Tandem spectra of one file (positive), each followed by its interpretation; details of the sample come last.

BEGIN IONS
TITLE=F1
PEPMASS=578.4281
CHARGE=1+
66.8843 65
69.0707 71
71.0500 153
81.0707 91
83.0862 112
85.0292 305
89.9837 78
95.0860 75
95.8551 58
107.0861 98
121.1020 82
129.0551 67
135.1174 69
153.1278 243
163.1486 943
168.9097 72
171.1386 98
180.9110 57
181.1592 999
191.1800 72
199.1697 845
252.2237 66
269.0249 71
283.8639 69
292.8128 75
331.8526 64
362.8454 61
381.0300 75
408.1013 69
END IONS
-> Ion C30H60NO9+, likely [M+NH4]+ of C30H56O9; structure open. RT 17.3 min.
Assigned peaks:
  m/z 199.1697 C12H23O2+
  m/z 191.1800 C14H23+
  m/z 181.1592 C12H21O+
  m/z 171.1386 C10H19O2+
  m/z 163.1486 C12H19+
  m/z 153.1278 C10H17O+
  m/z 135.1174 C10H15+
  m/z 129.0551 C6H9O3+
  m/z 121.1020 C9H13+
  m/z 107.0861 C8H11+
  m/z 95.0860 C7H11+
  m/z 85.0292 C4H5O2+
  m/z 83.0862 C6H11+
  m/z 81.0707 C6H9+
  m/z 71.0500 C4H7O+
  m/z 69.0707 C5H9+
Chance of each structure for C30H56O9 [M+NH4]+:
  27% CCCCCCCCCC(CC(=O)O)OC(=O)CC(CCCCCCCCC)OC1OC(C)C(O)C(O)C1O
  73% other

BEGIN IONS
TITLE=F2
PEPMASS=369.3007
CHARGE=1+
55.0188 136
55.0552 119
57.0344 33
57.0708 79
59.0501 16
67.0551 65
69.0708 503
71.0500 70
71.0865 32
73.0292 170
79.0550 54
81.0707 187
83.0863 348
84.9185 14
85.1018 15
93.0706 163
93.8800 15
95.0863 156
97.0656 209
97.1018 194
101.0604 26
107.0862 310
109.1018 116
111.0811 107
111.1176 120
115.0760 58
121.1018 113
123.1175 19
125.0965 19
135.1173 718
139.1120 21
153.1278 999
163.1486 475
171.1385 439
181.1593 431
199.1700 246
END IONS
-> Composition C22H41O4+; not identified further. RT 16.7 min.
Assigned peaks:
  m/z 199.1700 C12H23O2+
  m/z 181.1593 C12H21O+
  m/z 171.1385 C10H19O2+
  m/z 163.1486 C12H19+
  m/z 153.1278 C10H17O+
  m/z 135.1173 C10H15+
  m/z 121.1018 C9H13+
  m/z 115.0760 C6H11O2+
  m/z 111.1176 C8H15+
  m/z 111.0811 C7H11O+
  m/z 109.1018 C8H13+
  m/z 107.0862 C8H11+
  m/z 97.1018 C7H13+
  m/z 97.0656 C6H9O+
  m/z 95.0863 C7H11+
  m/z 93.0706 C7H9+
  m/z 83.0863 C6H11+
  m/z 81.0707 C6H9+
  m/z 79.0550 C6H7+
  m/z 73.0292 C3H5O2+
  m/z 71.0500 C4H7O+
  m/z 69.0708 C5H9+
  m/z 67.0551 C5H7+
  m/z 57.0708 C4H9+
  m/z 55.0552 C4H7+
  m/z 55.0188 C3H3O+

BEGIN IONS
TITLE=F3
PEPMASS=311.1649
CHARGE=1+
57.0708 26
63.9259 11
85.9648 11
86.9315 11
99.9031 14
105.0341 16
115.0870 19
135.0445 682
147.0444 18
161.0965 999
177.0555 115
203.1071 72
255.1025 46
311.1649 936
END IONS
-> Putatively Avobenzone (C20H22O3, [M+H]+): COc1ccc(C(=O)CC(=O)c2ccc(C(C)(C)C)cc2)cc1. Class: Phenylpropanoids and polyketides / Linear 1,3-diarylpropanoids. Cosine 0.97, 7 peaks. RT 16.6 min.
Assigned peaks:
  m/z 311.1649 C20H23O3+ (precursor)
  m/z 255.1025 C16H15O3+ (*c1ccc(C(=O)CC(=O)c2ccc(OC)cc2)cc1)
  m/z 203.1071 C13H15O2+ (*C(=O)CC(=O)c1ccc(C(C)(C)C)cc1)
  m/z 177.0555 C10H9O3+ (*C(=O)CC(=O)c1ccc(OC)cc1)
  m/z 161.0965 C11H13O+ (*C(=O)c1ccc(C(C)(C)C)cc1)
  m/z 147.0444 C9H7O2+
  m/z 135.0445 C8H7O2+ methylenedioxybenzyl or methoxybenzoyl
  m/z 105.0341 C7H5O+ benzoyl

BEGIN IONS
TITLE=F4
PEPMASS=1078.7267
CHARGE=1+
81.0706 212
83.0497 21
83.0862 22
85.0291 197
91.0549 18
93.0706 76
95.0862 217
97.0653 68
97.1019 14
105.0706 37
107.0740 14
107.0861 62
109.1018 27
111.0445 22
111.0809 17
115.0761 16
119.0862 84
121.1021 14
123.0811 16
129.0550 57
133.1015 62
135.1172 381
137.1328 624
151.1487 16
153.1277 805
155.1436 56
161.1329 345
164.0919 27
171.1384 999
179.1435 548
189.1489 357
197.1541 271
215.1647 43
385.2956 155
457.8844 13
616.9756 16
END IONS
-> Ion C56H104NO18+, likely [2M+NH4]+ of C28H50O9; structure open. Class: Fatty Acyls. This ion alone may not settle the call. RT 16.6 min.
Assigned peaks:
  m/z 385.2956 C22H41O5+
  m/z 215.1647 C12H23O3+
  m/z 197.1541 C12H21O2+
  m/z 189.1489 C10H21O3+
  m/z 179.1435 C12H19O+
  m/z 171.1384 C10H19O2+
  m/z 161.1329 C12H17+
  m/z 155.1436 C10H19O+
  m/z 153.1277 C10H17O+
  m/z 137.1328 C10H17+
  m/z 135.1172 C10H15+
  m/z 133.1015 C10H13+
  m/z 129.0550 C6H9O3+
  m/z 119.0862 C9H11+
  m/z 107.0861 C8H11+
  m/z 97.0653 C6H9O+
  m/z 95.0862 C7H11+
  m/z 93.0706 C7H9+
  m/z 85.0291 C4H5O2+
  m/z 81.0706 C6H9+

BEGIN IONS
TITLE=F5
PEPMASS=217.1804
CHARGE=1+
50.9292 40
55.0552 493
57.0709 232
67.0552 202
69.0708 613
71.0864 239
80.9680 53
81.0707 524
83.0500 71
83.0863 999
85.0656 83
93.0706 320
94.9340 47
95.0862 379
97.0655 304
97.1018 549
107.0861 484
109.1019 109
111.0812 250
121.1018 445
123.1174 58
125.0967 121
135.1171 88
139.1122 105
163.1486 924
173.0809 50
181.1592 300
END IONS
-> Composition C12H25O3+; not identified further. Class: Fatty Acyls. RT 16.7 min.
Assigned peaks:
  m/z 181.1592 C12H21O+
  m/z 163.1486 C12H19+
  m/z 139.1122 C9H15O+
  m/z 135.1171 C10H15+
  m/z 123.1174 C9H15+
  m/z 121.1018 C9H13+
  m/z 111.0812 C7H11O+
  m/z 109.1019 C8H13+
  m/z 107.0861 C8H11+
  m/z 97.1018 C7H13+
  m/z 97.0655 C6H9O+
  m/z 95.0862 C7H11+
  m/z 93.0706 C7H9+
  m/z 85.0656 C5H9O+
  m/z 83.0863 C6H11+
  m/z 83.0500 C5H7O+
  m/z 81.0707 C6H9+
  m/z 71.0864 C5H11+
  m/z 69.0708 C5H9+
  m/z 67.0552 C5H7+
  m/z 57.0709 C4H9+
  m/z 55.0552 C4H7+

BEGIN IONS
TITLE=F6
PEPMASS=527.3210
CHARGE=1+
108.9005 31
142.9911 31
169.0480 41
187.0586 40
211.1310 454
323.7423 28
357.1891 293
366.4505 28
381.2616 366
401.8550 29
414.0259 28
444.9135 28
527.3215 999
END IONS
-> [M+Na]+ of C26H48O9: Rha-C10-C10, CCCCCCCC(CC(=O)O)OC(=O)CC(CCCCCCC)OC1OC(C)C(O)C(O)C1O, or an isomer much like it. Class: Fatty Acyls. RT 18.3 min.
Assigned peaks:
  m/z 527.3215 C26H48NaO9+ (precursor)
  m/z 381.2616 C20H38NaO5+
  m/z 357.1891 C16H30NaO7+
  m/z 211.1310 C10H20NaO3+
  m/z 187.0586 C6H12NaO5+
  m/z 169.0480 C6H10NaO4+
Chance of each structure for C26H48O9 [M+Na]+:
  47% Rha-C10-C10, CCCCCCCC(CC(=O)O)OC(=O)CC(CCCCCCC)OC1OC(C)C(O)C(O)C1O
  53% other

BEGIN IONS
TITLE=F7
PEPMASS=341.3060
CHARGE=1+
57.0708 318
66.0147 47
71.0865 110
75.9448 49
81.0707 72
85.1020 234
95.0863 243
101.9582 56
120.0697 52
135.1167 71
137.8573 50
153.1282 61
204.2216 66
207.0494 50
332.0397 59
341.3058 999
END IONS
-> Composition C21H41O3+; not identified further. Class: Glycerolipids. Possibly formed in the source. RT 17.4 min.
Assigned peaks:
  m/z 341.3058 C21H41O3+ (precursor)
  m/z 153.1282 C10H17O+
  m/z 135.1167 C10H15+
  m/z 95.0863 C7H11+
  m/z 85.1020 C6H13+
  m/z 81.0707 C6H9+
  m/z 71.0865 C5H11+
  m/z 57.0708 C4H9+

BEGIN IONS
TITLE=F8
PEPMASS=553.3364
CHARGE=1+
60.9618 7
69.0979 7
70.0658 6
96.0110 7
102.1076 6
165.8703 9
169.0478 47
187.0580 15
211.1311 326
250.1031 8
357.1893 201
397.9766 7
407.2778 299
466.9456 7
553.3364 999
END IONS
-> Ion C28H50NaO9+, likely [M+Na]+ of C28H50O9; structure open. Class: Fatty Acyls. RT 16.6 min.
Assigned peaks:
  m/z 553.3364 C28H50NaO9+ (precursor)
  m/z 407.2778 C22H40NaO5+
  m/z 357.1893 C16H30NaO7+
  m/z 211.1311 C10H20NaO3+
  m/z 187.0580 C6H12NaO5+
  m/z 169.0478 C6H10NaO4+
Chance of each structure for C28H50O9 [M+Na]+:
  12% CCCCCCC=CCC(CC(=O)OC(CCCCCCC)CC(=O)O)OC1OC(C)C(O)C(O)C1O
  11% CCCCCCCC=CC(CC(=O)O)OC(=O)CC(CCCCCCC)OC1OC(C)C(O)C(O)C1O (in silico)
  77% other

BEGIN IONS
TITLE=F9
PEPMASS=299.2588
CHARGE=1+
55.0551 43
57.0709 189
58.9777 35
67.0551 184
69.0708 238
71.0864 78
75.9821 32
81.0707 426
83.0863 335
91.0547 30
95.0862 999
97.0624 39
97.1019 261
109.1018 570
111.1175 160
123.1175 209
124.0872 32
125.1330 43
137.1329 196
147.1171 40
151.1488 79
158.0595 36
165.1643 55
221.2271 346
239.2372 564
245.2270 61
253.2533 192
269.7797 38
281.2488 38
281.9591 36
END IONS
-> Composition C18H35O3+; not identified further. RT 16.6 min.
Assigned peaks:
  m/z 253.2533 C17H33O+
  m/z 245.2270 C18H29+
  m/z 239.2372 C16H31O+
  m/z 221.2271 C16H29+
  m/z 165.1643 C12H21+
  m/z 151.1488 C11H19+
  m/z 147.1171 C11H15+
  m/z 137.1329 C10H17+
  m/z 125.1330 C9H17+
  m/z 123.1175 C9H15+
  m/z 111.1175 C8H15+
  m/z 109.1018 C8H13+
  m/z 97.1019 C7H13+
  m/z 95.0862 C7H11+
  m/z 83.0863 C6H11+
  m/z 81.0707 C6H9+
  m/z 71.0864 C5H11+
  m/z 69.0708 C5H9+
  m/z 67.0551 C5H7+
  m/z 57.0709 C4H9+
  m/z 55.0551 C4H7+

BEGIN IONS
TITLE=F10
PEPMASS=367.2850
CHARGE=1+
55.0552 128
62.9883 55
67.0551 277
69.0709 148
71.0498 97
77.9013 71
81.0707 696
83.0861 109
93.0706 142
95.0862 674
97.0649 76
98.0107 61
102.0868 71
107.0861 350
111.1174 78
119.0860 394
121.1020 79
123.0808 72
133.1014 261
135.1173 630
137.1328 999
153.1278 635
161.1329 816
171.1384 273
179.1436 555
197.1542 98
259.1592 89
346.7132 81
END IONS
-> Composition C22H39O4+; not identified further. Class: Fatty Acyls. RT 16.5 min.
Assigned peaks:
  m/z 197.1542 C12H21O2+
  m/z 179.1436 C12H19O+
  m/z 171.1384 C10H19O2+
  m/z 161.1329 C12H17+
  m/z 153.1278 C10H17O+
  m/z 137.1328 C10H17+
  m/z 135.1173 C10H15+
  m/z 133.1014 C10H13+
  m/z 123.0808 C8H11O+
  m/z 121.1020 C9H13+
  m/z 119.0860 C9H11+
  m/z 111.1174 C8H15+
  m/z 107.0861 C8H11+
  m/z 97.0649 C6H9O+
  m/z 95.0862 C7H11+
  m/z 93.0706 C7H9+
  m/z 83.0861 C6H11+
  m/z 81.0707 C6H9+
  m/z 71.0498 C4H7O+
  m/z 69.0709 C5H9+
  m/z 67.0551 C5H7+
  m/z 55.0552 C4H7+

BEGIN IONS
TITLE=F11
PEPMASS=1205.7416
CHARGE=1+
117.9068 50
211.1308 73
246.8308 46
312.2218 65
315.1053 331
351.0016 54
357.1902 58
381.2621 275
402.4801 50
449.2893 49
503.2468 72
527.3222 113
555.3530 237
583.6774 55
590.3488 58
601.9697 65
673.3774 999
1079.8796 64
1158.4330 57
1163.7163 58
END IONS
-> Not annotated. RT 16.8 min.

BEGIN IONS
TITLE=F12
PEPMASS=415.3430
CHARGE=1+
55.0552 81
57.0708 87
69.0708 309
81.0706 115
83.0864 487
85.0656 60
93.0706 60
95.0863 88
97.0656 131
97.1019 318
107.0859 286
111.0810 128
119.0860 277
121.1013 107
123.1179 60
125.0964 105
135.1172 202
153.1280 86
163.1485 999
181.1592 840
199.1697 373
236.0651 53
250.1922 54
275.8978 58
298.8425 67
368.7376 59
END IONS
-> Ion C24H47O5+, likely [M+H]+ of C24H46O5; structure open. Class: Fatty Acyls. RT 17.1 min.
Assigned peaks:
  m/z 199.1697 C12H23O2+
  m/z 181.1592 C12H21O+
  m/z 163.1485 C12H19+
  m/z 153.1280 C10H17O+
  m/z 135.1172 C10H15+
  m/z 125.0964 C8H13O+
  m/z 123.1179 C9H15+
  m/z 121.1013 C9H13+
  m/z 119.0860 C9H11+
  m/z 111.0810 C7H11O+
  m/z 107.0859 C8H11+
  m/z 97.1019 C7H13+
  m/z 97.0656 C6H9O+
  m/z 95.0863 C7H11+
  m/z 93.0706 C7H9+
  m/z 85.0656 C5H9O+
  m/z 83.0864 C6H11+
  m/z 81.0706 C6H9+
  m/z 69.0708 C5H9+
  m/z 57.0708 C4H9+
  m/z 55.0552 C4H7+
Chance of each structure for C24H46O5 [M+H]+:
  18% 3-(12-hydroxydodecanoyloxy)dodecanoic acid, CCCCCCCCCC(CC(=O)O)OC(=O)CCCCCCCCCCCO
  3% 12-(12-hydroxydodecanoyloxy)dodecanoic acid, O=C(O)CCCCCCCCCCCOC(=O)CCCCCCCCCCCO
  79% other

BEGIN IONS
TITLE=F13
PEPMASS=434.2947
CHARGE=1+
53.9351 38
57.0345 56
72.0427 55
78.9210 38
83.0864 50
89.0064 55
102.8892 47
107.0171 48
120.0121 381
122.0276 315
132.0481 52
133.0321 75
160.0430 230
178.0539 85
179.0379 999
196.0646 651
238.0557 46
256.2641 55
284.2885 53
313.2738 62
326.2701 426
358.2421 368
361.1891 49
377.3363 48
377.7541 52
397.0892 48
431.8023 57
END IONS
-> Ion C22H44NO5S+, likely [M+H]+ of C22H43NO5S; structure open. Class: Carboxylic acids and derivatives. RT 16.8 min.
Assigned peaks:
  m/z 358.2421 C19H36NO3S+
  m/z 326.2701 C19H36NO3+
  m/z 256.2641 C16H34NO+
  m/z 196.0646 C6H14NO4S+
  m/z 179.0379 C6H11O4S+
  m/z 178.0539 C6H12NO3S+
  m/z 160.0430 C6H10NO2S+
  m/z 133.0321 C5H9O2S+
  m/z 132.0481 C5H10NOS+
  m/z 122.0276 C3H8NO2S+
  m/z 120.0121 C3H6NO2S+
  m/z 107.0171 C3H7O2S+
  m/z 89.0064 C3H5OS+
  m/z 83.0864 C6H11+
  m/z 57.0345 C3H5O+
Chance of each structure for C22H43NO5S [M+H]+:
  50% CCCCCCCCCCCCCCCC(=O)NC(CSCC(O)CO)C(=O)O
  9% CCCCCCCCCCCCCCCC(=O)NC(CSC(CO)CO)C(=O)O
  41% other

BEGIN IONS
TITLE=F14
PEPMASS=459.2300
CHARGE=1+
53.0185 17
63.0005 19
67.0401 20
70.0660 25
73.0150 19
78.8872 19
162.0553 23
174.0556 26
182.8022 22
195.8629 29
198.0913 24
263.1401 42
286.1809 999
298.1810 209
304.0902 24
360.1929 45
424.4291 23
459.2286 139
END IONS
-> No confident match or formula. RT 16.6 min.

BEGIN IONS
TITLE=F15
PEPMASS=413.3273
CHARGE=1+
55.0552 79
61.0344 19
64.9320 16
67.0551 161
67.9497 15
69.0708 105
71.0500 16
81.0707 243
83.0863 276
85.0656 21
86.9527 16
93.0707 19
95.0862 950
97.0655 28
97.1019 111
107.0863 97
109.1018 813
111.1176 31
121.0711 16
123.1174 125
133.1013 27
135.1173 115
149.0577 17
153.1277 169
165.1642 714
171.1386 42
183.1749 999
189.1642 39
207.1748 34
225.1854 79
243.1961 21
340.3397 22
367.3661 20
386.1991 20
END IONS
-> Ion C24H45O5+, likely [M+H]+ of C24H44O5; structure open. Class: Fatty Acyls. RT 16.9 min.
Assigned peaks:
  m/z 225.1854 C14H25O2+
  m/z 183.1749 C12H23O+
  m/z 171.1386 C10H19O2+
  m/z 165.1642 C12H21+
  m/z 153.1277 C10H17O+
  m/z 135.1173 C10H15+
  m/z 123.1174 C9H15+
  m/z 109.1018 C8H13+
  m/z 107.0863 C8H11+
  m/z 97.1019 C7H13+
  m/z 95.0862 C7H11+
  m/z 83.0863 C6H11+
  m/z 81.0707 C6H9+
  m/z 69.0708 C5H9+
  m/z 67.0551 C5H7+
  m/z 55.0552 C4H7+

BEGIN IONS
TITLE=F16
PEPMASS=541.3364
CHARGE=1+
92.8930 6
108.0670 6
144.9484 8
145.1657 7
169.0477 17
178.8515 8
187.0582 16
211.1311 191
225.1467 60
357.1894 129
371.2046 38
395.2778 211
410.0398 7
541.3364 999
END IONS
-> Ion C27H50NaO9+, likely [M+Na]+ of C27H50O9; structure open. Class: Fatty Acyls. RT 16.5 min.
Assigned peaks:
  m/z 541.3364 C27H50NaO9+ (precursor)
  m/z 395.2778 C21H40NaO5+
  m/z 371.2046 C17H32NaO7+
  m/z 357.1894 C16H30NaO7+
  m/z 225.1467 C11H22NaO3+
  m/z 211.1311 C10H20NaO3+
  m/z 187.0582 C6H12NaO5+
  m/z 169.0477 C6H10NaO4+
Chance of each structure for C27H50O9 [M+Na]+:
  7% CCCCCCCCC(CC(=O)OC(CCCCCCC)CC(=O)O)OC1OC(C)C(O)C(O)C1O
  6% CCCCCCCCC(CC(=O)O)OC(=O)CC(CCCCCCC)OC1OC(C)C(O)C(O)C1O (in silico)
  87% other

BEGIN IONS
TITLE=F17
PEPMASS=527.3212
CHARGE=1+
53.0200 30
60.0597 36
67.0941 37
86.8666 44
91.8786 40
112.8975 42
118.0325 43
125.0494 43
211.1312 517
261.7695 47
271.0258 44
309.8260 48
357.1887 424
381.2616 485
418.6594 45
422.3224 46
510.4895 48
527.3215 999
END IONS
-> No confident match or formula. RT 20.0 min.

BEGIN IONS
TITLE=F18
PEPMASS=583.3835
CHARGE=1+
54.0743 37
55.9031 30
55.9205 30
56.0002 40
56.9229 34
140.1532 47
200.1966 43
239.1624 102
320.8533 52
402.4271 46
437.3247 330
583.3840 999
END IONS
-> Ion C30H56NaO9+, likely [M+Na]+ of C30H56O9; structure open. This ion alone may not settle the call. RT 17.3 min.
Assigned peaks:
  m/z 583.3840 C30H56NaO9+ (precursor)
  m/z 437.3247 C24H46NaO5+
  m/z 239.1624 C12H24NaO3+

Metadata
Species: Pseudomonas putida
MS platform: Q Exactive
Study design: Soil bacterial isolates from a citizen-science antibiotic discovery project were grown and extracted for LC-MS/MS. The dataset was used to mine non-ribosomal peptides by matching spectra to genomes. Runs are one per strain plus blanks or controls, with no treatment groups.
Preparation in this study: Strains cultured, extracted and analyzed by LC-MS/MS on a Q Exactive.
Run details: strain: NA-1
Dataset: Tiny Earth JGI strains Batch 1
